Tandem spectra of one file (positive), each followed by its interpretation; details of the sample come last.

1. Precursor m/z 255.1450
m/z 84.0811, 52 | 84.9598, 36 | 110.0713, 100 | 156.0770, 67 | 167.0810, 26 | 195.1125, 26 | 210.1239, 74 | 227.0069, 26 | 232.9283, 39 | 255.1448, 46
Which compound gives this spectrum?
Best ion formula, uncertain: C11H19N4O3+. (p = 0.70). It comes off at 0.3 min.
Peaks: 84.0811 C5H10N+ (C6H9N3O3 lost); 110.0713 C5H8N3+ (C6H11NO3 lost); 156.0770 C6H10N3O2+ (C5H9NO lost); 167.0810 C8H11N2O2+ (C3H8N2O lost); 195.1125 C10H15N2O2+ (CH4N2O lost); 210.1239 C10H16N3O2+ (CH3NO lost); 255.1448 C11H19N4O3+ precursor

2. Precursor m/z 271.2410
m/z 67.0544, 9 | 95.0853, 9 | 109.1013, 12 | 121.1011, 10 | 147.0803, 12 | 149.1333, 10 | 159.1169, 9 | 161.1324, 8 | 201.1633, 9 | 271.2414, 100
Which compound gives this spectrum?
The ion is C20H31+. (p = 0.98). It comes off at 6.4 min.
Peaks: 67.0544 C5H7+; 95.0853 C7H11+ (C13H20 lost); 109.1013 C8H13+ (C12H18 lost); 121.1011 C9H13+ (C11H18 lost); 149.1333 C11H17+ (C9H14 lost); 159.1169 C12H15+ (C8H16 lost); 161.1324 C12H17+ (C8H14 lost); 201.1633 C15H21+ (C5H10 lost); 271.2414 C20H31+ precursor

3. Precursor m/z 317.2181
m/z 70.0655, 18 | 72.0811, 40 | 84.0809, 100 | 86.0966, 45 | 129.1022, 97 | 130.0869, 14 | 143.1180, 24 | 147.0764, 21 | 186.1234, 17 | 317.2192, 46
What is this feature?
Likely formula C14H28N4O4 ([M+H]+, ion C14H29N4O4+). (p = 0.99). It comes off at 0.4 min.
Peaks: 70.0655 C4H8N+; 72.0811 C4H10N+; 84.0809 C5H10N+; 86.0966 C5H12N+; 129.1022 C6H13N2O+ (C8H16N2O3 lost); 130.0869 C6H12NO2+ (C8H17N3O2 lost); 143.1180 C7H15N2O+ (C7H14N2O3 lost); 147.0764 C5H11N2O3+ (C9H18N2O lost); 186.1234 C8H16N3O2+ (C6H13NO2 lost); 317.2192 C14H29N4O4+ precursor

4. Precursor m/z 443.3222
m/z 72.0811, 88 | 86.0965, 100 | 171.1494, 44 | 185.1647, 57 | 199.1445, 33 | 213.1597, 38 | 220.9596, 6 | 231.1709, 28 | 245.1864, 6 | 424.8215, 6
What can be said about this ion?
Likely formula C22H42N4O5 ([M+H]+, ion C22H43N4O5+). Likely class: Polypeptides. (p = 0.95). It comes off at 3.2 min.
Peaks: 72.0811 C4H10N+; 86.0965 C5H12N+; 171.1494 C9H19N2O+; 185.1647 C10H21N2O+; 199.1445 C10H19N2O2+; 213.1597 C11H21N2O2+; 231.1709 C11H23N2O3+; 245.1864 C12H25N2O3+ (C10H18N2O2 lost)

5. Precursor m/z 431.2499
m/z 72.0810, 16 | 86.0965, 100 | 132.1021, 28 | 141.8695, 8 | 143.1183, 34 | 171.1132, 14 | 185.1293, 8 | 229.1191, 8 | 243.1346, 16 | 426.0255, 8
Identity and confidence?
Likely formula C19H34N4O7 ([M+H]+, ion C19H35N4O7+). (p = 0.96). It comes off at 2.6 min.
Peaks: 72.0810 C4H10N+; 86.0965 C5H12N+; 132.1021 C6H14NO2+; 143.1183 C7H15N2O+; 171.1132 C8H15N2O2+; 185.1293 C9H17N2O2+; 229.1191 C10H17N2O4+; 243.1346 C11H19N2O4+ (C8H16N2O3 lost)

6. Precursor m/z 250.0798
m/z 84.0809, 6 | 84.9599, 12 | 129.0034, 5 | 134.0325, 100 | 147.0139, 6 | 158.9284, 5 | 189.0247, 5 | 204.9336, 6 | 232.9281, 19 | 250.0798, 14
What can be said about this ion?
Likely formula C9H13N3O4 ([M+Na]+, ion C9H13N3NaO4+). (p = 0.95). It comes off at 0.3 min.
Candidates for C9H13N3O4 [M+Na]+, with the chance of each: Deoxycytidine, N=c1ccn(C2CC(O)C(CO)O2)c(O)n1, p=0.23; CC1OC(n2ccc(N)nc2=O)C(O)C1O, p=0.04; not listed, p=0.73
Peaks: 84.0809 C5H10N+ (C4H3N2NaO4 lost); 134.0325 C4H5N3NaO+ (C5H8O3 lost); 250.0798 C9H13N3NaO4+ precursor

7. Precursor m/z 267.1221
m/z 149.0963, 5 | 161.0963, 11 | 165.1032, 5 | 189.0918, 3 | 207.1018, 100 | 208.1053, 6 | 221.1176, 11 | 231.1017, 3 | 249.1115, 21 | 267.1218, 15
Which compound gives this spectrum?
Likely formula C14H18O5 ([M+H]+, ion C14H19O5+). (p = 0.91). It comes off at 2.8 min.
Candidates for C14H18O5 [M+H]+, with the chance of each: Cc1c(C=CCCC(=O)O)oc(CCC(=O)O)c1C (in silico), p=0.17; not listed, p=0.83
Peaks: 149.0963 C10H13O+ (C4H6O4 lost); 161.0963 C11H13O+ (C3H6O4 lost); 207.1018 C12H15O3+ (C2H4O2 lost); 221.1176 C13H17O3+ (CH2O2 lost); 249.1115 C14H17O4+ (H2O lost); 267.1218 C14H19O5+ precursor

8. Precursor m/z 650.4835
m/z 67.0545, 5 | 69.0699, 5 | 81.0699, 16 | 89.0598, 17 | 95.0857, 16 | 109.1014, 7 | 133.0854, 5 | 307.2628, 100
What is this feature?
Likely formula C34H64O10 ([M+NH4]+, ion C34H68NO10+). Likely class: Fatty Acyls. (p = 0.93). It comes off at 7.8 min.
Candidates for C34H64O10 [M+NH4]+, with the chance of each: CCCCCC=CCC=CCCCCCCCC(=O)OCCOCCOCCOCCOCCOCCOCCOCCO (in silico), p=0.19; not listed, p=0.81
Peaks: 67.0545 C5H7+; 69.0699 C5H9+; 81.0699 C6H9+; 95.0857 C7H11+; 109.1014 C8H13+; 307.2628 C20H35O2+

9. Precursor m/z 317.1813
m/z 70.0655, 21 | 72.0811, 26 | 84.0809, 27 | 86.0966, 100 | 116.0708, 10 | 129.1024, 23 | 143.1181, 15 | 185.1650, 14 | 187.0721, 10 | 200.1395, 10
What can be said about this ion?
Likely formula C13H24N4O5 ([M+H]+, ion C13H25N4O5+). (p = 0.97). It comes off at 0.5 min.
Peaks: 70.0655 C4H8N+; 72.0811 C4H10N+; 84.0809 C5H10N+; 86.0966 C5H12N+; 116.0708 C5H10NO2+; 129.1024 C6H13N2O+ (C7H12N2O4 lost); 143.1181 C7H15N2O+ (C6H10N2O4 lost); 185.1650 C10H21N2O+ (C3H4N2O4 lost); 187.0721 C7H11N2O4+ (C6H14N2O lost); 200.1395 C9H18N3O2+ (C4H7NO3 lost)

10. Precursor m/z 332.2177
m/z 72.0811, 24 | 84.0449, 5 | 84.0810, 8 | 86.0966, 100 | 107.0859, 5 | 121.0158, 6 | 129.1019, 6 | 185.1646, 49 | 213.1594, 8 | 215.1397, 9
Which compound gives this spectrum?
Likely formula C15H29N3O5 ([M+H]+, ion C15H30N3O5+). (p = 0.96). It comes off at 0.7 min.
Candidates for C15H29N3O5 [M+H]+, with the chance of each: Leu-Val-Thr, CC(C)CC(N)C(=O)NC(C(=O)NC(C(=O)O)C(C)O)C(C)C, p=0.09; Ile-Val-Thr, CCC(C)C(N)C(=O)NC(C(=O)NC(C(=O)O)C(C)O)C(C)C, p=0.03; not listed, p=0.88
Peaks: 72.0811 C4H10N+; 84.0449 C4H6NO+; 84.0810 C5H10N+; 86.0966 C5H12N+; 107.0859 C8H11+; 129.1019 C6H13N2O+; 185.1646 C10H21N2O+ (C5H9NO4 lost); 213.1594 C11H21N2O2+ (C4H9NO3 lost); 215.1397 C10H19N2O3+ (C5H11NO2 lost)

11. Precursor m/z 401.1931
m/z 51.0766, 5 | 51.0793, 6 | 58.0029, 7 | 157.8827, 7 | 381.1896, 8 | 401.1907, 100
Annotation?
Unassigned. It comes off at 3.2 min.

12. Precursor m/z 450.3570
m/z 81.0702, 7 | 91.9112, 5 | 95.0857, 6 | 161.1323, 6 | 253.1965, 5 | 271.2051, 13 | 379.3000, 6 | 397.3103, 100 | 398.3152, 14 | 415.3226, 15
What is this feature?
Likely formula C27H44O4 ([M+NH4]+, ion C27H48NO4+). Likely class: Steroids and steroid derivatives. (p = 0.96). It comes off at 6.9 min.
Candidates for C27H44O4 [M+NH4]+, with the chance of each: 3beta,7alpha-Dihydroxy-5-cholestenoate, CC(CCCC(C)C1CCC2C3C(O)C=C4CC(O)CCC4(C)C3CCC12C)C(=O)O, p=0.24; CC12CCC3C(C(CCCCCCCC(=O)O)CC4CC(=O)CCC43C)C1CCC2O, p=0.05; not listed, p=0.71
Peaks: 81.0702 C6H9+; 95.0857 C7H11+; 161.1323 C12H17+; 379.3000 C27H39O+ (H9NO3 lost); 397.3103 C27H41O2+ (2 H2O + NH3 lost); 415.3226 C27H43O3+ (H2O + NH3 lost)

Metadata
Species: Rattus norvegicus
MS platform: Q Exactive
Preparation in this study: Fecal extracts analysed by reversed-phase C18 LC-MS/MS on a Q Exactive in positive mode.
Setting: normal light-dark cycle
Material: feces
Treatment: control diet
Title: ONR Primary - Rat - fecal
MassIVE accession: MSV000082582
